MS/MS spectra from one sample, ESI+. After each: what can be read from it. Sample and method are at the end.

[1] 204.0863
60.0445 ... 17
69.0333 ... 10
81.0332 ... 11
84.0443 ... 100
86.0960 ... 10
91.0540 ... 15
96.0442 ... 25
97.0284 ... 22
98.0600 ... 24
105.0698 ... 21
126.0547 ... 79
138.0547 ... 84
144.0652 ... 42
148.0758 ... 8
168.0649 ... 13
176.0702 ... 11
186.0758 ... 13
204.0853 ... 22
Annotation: Putatively N-acetylglucosamine (C8H15NO6, [M+H-H2O]+): CC(=O)NC1C(O)OC(CO)C(O)C1O Ambiguous: N-Acetyl-D-Mannosamine (CC(=O)NC(C=O)C(O)C(O)C(O)CO) fits too. Retention time: 0.1 min.
Peak formulas, by exact mass: 204.0853 = C8H14NO5+ (precursor) | 186.0758 = C8H12NO4+ | 168.0649 = C8H10NO3+ | 144.0652 = C6H10NO3+ | 138.0547 = C7H8NO2+ | 126.0547 = C6H8NO2+ | 98.0600 = C5H8NO+ | 97.0284 = C5H5O2+ | 96.0442 = C5H6NO+ | 84.0443 = C4H6NO+ | 81.0332 = C5H5O+ | 69.0333 = C4H5O+ | 60.0445 = C2H6NO+

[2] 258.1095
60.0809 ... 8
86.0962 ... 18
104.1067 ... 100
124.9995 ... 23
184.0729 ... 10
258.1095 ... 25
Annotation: Unknown. Retention time: 0.3 min.

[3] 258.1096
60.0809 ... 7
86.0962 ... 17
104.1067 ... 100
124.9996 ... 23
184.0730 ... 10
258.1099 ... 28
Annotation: No confident match or formula. Retention time: 0.4 min.

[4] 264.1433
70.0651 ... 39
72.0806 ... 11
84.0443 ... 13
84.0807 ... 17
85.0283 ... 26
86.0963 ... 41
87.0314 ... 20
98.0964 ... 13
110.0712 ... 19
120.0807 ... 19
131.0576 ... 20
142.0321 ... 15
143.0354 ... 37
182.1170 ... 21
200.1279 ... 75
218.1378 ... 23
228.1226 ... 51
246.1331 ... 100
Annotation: C11H22NO6+; most likely C11H21NO6 as [M+H]+. No structure assigned. (p = 0.95). Retention time: 0.5 min.
Chance of each structure for C11H21NO6 [M+H]+: CC(C)CC(NCC(=O)C(O)C(O)CO)C(=O)O (0.42) | CC(C)CC(NCC1(O)OCC(O)C1O)C(=O)O (in silico) (0.06) | CCC(C)C(NCC(=O)C(O)C(O)CO)C(=O)O (0.04) | something else (0.48)
Peak formulas, by exact mass: 246.1331 = C11H20NO5+ | 228.1226 = C11H18NO4+ | 218.1378 = C10H20NO4+ | 200.1279 = C10H18NO3+ | 182.1170 = C10H16NO2+ | 120.0807 = C8H10N+ | 98.0964 = C6H12N+ | 86.0963 = C5H12N+ | 85.0283 = C4H5O2+ | 84.0807 = C5H10N+ | 84.0443 = C4H6NO+ | 72.0806 = C4H10N+ | 70.0651 = C4H8N+

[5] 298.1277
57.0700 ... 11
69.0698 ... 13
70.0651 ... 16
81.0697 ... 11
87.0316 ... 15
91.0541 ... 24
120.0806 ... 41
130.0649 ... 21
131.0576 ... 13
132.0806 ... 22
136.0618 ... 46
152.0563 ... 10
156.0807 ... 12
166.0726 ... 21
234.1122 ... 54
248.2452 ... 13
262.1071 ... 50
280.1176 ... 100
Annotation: C14H20NO6+; most likely C14H19NO6 as [M+H]+. No structure assigned. Class: Carboxylic acids and derivatives. (p = 0.93). Retention time: 0.7 min.
Chance of each structure for C14H19NO6 [M+H]+: O=C(O)C(Cc1ccccc1)NCC(=O)C(O)C(O)CO (0.17) | O=C(O)C(Cc1ccccc1)NCC1(O)OCC(O)C1O (0.14) | something else (0.69)
Peak formulas, by exact mass: 280.1176 = C14H18NO5+ | 262.1071 = C14H16NO4+ | 234.1122 = C13H16NO3+ | 156.0807 = C11H10N+ | 132.0806 = C9H10N+ | 130.0649 = C9H8N+ | 120.0806 = C8H10N+ | 91.0541 = C7H7+ | 81.0697 = C6H9+ | 70.0651 = C4H8N+ | 69.0698 = C5H9+ | 57.0700 = C4H9+

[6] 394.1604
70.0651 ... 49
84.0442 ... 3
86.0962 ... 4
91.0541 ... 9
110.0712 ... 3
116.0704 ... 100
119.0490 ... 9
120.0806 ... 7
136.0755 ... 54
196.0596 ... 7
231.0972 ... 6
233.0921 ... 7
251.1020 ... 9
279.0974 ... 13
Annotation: C18H24N3O7+; most likely C18H23N3O7 as [M+H]+. No structure assigned. (p = 1.00). Retention time: 1.0 min.
Chance of each structure for C18H23N3O7 [M+H]+: Tyr-Asp-Pro, NC(Cc1ccc(O)cc1)C(=O)NC(CC(=O)O)C(=O)N1CCCC1C(=O)O (0.53) | something else (0.47)
Peak formulas, by exact mass: 279.0974 = C13H15N2O5+ | 251.1020 = C12H15N2O4+ | 233.0921 = C12H13N2O3+ | 231.0972 = C9H15N2O5+ | 196.0596 = C9H10NO4+ | 136.0755 = C8H10NO+ | 120.0806 = C8H10N+ | 119.0490 = C8H7O+ | 116.0704 = C5H10NO2+ | 91.0541 = C7H7+ | 86.0962 = C5H12N+ | 70.0651 = C4H8N+

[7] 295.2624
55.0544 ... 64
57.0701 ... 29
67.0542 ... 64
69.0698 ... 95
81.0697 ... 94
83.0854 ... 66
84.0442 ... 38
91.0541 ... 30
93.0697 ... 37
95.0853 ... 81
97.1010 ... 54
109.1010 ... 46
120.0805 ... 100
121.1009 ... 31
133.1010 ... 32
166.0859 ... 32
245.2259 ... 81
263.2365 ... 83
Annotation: Unknown. Retention time: 1.2 min.

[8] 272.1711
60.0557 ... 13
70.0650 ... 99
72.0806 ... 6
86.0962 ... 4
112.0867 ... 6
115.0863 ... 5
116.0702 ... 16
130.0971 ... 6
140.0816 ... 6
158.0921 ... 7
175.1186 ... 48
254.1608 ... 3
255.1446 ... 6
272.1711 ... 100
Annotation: C11H22N5O3+; most likely C11H21N5O3 as [M+H]+. No structure assigned. Class: Carboxylic acids and derivatives. (p = 0.97). Retention time: 1.2 min.
Chance of each structure for C11H21N5O3 [M+H]+: NC(N)=NCCCC(N)C(=O)N1CCCC1C(=O)O (0.34) | Prolylarginine, N=C(N)NCCCC(NC(=O)C1CCCN1)C(=O)O (0.07) | something else (0.59)
Peak formulas, by exact mass: 272.1711 = C11H22N5O3+ (precursor) | 255.1446 = C11H19N4O3+ | 175.1186 = C6H15N4O2+ | 158.0921 = C6H12N3O2+ | 140.0816 = C6H10N3O+ | 130.0971 = C5H12N3O+ | 116.0702 = C5H10NO2+ | 115.0863 = C5H11N2O+ | 112.0867 = C5H10N3+ | 86.0962 = C5H12N+ | 72.0806 = C4H10N+ | 70.0650 = C4H8N+

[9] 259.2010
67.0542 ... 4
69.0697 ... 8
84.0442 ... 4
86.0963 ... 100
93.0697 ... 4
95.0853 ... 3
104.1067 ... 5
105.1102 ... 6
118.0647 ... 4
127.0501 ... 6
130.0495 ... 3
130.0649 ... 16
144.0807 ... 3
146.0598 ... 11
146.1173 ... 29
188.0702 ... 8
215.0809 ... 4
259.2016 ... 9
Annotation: C13H27N2O3+; most likely C13H26N2O3 as [M+H]+. No structure assigned. (p = 0.98). Retention time: 2.4 min.
Peak formulas, by exact mass: 259.2016 = C13H27N2O3+ (precursor) | 146.1173 = C7H16NO2+ | 130.0649 = C9H8N+ | 127.0501 = C5H7N2O2+ | 104.1067 = C5H14NO+ | 86.0963 = C5H12N+ | 69.0697 = C5H9+

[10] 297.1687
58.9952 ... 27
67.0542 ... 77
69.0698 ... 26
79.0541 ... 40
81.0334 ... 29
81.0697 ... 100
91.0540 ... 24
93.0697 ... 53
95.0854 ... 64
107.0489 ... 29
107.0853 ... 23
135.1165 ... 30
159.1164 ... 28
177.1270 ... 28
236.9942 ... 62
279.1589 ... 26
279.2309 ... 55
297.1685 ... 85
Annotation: Ion formula probably C16H25O5+. (p = 0.88). Retention time: 2.6 min.
Peak formulas, by exact mass: 297.1685 = C16H25O5+ (precursor) | 279.1589 = C16H23O4+ | 177.1270 = C12H17O+ | 159.1164 = C12H15+ | 135.1165 = C10H15+ | 107.0853 = C8H11+ | 107.0489 = C7H7O+ | 95.0854 = C7H11+ | 93.0697 = C7H9+ | 91.0540 = C7H7+ | 81.0697 = C6H9+ | 81.0334 = C5H5O+ | 79.0541 = C6H7+ | 69.0698 = C5H9+ | 67.0542 = C5H7+

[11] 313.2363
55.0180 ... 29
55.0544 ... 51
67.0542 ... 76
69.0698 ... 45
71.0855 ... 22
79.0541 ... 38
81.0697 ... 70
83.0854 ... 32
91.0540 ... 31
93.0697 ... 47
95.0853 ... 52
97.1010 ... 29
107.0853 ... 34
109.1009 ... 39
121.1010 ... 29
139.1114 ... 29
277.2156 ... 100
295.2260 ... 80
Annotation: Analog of FA 18:2;O; mass difference +15.9949, +O. Likely C18H32O4, observed as [M+H]+. Reads as an extra oxygen (hydroxylated or oxidized form). The formula is firmer than the structure. Retention time: 2.6 min.
Peak formulas, by exact mass: 295.2260 = C18H31O3+ | 277.2156 = C18H29O2+ | 139.1114 = C9H15O+ | 121.1010 = C9H13+ | 109.1009 = C8H13+ | 107.0853 = C8H11+ | 97.1010 = C7H13+ | 95.0853 = C7H11+ | 93.0697 = C7H9+ | 91.0540 = C7H7+ | 83.0854 = C6H11+ | 81.0697 = C6H9+ | 79.0541 = C6H7+ | 71.0855 = C5H11+ | 69.0698 = C5H9+ | 67.0542 = C5H7+ | 55.0544 = C4H7+ | 55.0180 = C3H3O+

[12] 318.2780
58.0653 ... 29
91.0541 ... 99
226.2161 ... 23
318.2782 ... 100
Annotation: Ion formula C21H36NO+; adduct and structure open. (p = 1.00). Retention time: 2.6 min.
Peak formulas, by exact mass: 318.2782 = C21H36NO+ (precursor) | 226.2161 = C14H28NO+ | 91.0541 = C7H7+ | 58.0653 = C3H8N+

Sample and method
Species: Mus musculus
Acquired on: Q Exactive
Preparation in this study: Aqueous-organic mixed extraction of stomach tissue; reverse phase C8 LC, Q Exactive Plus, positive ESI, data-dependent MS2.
Stomach position: right
Method: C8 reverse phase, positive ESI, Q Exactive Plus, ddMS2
Material: stomach tissue
Time: 89 days
Health: Chagas disease (infected)
Dataset: Mice GIMap Stomach Positive
Repository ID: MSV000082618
